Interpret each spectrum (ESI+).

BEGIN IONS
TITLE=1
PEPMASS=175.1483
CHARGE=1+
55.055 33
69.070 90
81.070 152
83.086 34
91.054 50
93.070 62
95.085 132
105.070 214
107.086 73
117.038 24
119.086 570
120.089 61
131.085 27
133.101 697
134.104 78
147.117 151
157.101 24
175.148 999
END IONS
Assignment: Ion formula C13H19+; adduct and structure open. Elutes at 2.8 min.

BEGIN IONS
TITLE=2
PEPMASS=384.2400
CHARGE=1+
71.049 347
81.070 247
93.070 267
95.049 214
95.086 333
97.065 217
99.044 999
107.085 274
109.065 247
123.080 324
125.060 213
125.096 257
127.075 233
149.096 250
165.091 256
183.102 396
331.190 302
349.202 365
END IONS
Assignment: C20H34NO6+; most likely C20H30O6 as [M+NH4]+. No structure assigned. Elutes at 2.8 min.

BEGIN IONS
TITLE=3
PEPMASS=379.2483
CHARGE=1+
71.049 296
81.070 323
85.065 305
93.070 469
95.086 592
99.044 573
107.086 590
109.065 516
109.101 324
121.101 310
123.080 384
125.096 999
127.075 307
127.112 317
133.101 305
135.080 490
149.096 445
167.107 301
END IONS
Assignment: Ion formula C22H35O5+; adduct and structure open. Elutes at 2.8 min.

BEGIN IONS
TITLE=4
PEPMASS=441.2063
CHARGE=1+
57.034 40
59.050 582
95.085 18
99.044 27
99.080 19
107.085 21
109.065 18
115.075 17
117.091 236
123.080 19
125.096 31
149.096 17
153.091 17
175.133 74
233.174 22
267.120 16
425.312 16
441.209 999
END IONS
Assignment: C20H34NaO9+; most likely C20H34O9 as [M+Na]+. No structure assigned. Elutes at 2.9 min.

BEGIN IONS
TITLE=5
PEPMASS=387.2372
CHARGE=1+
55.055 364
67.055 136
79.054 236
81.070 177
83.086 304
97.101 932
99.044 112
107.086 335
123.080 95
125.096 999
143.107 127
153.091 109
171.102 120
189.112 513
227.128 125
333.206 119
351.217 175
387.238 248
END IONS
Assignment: Ion formula C20H35O7+; adduct and structure open. Elutes at 2.9 min.

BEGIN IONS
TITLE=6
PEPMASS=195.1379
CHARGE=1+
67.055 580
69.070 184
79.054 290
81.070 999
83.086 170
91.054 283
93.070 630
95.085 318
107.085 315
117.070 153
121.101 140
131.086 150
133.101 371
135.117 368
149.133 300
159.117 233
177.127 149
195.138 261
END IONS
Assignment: Ion formula C12H19O2+; adduct and structure open. Elutes at 2.9 min.

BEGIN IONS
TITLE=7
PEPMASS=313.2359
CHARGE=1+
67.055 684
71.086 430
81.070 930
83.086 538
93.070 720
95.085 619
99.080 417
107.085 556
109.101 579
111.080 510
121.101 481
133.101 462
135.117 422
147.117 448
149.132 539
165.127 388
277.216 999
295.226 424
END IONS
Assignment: Ion formula C18H33O4+; adduct and structure open. Elutes at 2.9 min.

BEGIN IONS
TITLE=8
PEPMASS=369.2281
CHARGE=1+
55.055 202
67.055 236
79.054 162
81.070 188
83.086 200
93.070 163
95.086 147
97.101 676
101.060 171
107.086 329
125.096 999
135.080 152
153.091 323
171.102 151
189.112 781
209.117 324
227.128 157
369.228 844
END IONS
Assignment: Ion formula C20H33O6+; adduct and structure open. Elutes at 2.9 min.

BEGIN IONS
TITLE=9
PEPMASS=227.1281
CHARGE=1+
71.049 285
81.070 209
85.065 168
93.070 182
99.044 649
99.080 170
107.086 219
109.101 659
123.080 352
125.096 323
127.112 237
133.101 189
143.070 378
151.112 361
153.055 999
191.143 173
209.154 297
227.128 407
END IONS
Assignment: C12H19O4+; most likely C12H18O4 as [M+H]+. No structure assigned. Elutes at 2.9 min.

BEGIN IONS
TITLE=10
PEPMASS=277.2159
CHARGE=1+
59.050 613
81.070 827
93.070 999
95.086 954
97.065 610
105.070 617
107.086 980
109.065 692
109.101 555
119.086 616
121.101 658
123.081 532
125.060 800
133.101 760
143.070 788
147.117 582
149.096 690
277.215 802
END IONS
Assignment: Ion formula C18H29O2+; adduct and structure open. Possibly an in-source product of scan 7. Elutes at 3.0 min.

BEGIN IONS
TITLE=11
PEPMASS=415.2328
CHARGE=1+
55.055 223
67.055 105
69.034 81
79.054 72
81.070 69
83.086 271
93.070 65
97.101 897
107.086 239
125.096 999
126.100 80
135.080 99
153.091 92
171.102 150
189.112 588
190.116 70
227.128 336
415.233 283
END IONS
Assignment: Ion formula C21H35O8+; adduct and structure open. Elutes at 3.0 min.

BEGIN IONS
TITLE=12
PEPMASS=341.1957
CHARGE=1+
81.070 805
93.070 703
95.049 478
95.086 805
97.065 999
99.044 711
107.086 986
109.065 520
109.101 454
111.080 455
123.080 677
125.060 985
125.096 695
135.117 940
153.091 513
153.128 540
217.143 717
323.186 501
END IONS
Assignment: Ion formula C18H29O6+; adduct and structure open. Elutes at 3.0 min.

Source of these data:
Organism: Homo sapiens
MS platform: Q Exactive
Run details: method: C18 reverse phase, positive ESI, Q Exactive; material: oral cavity swab; time: day 7; extract: ethanol-water (9:1)
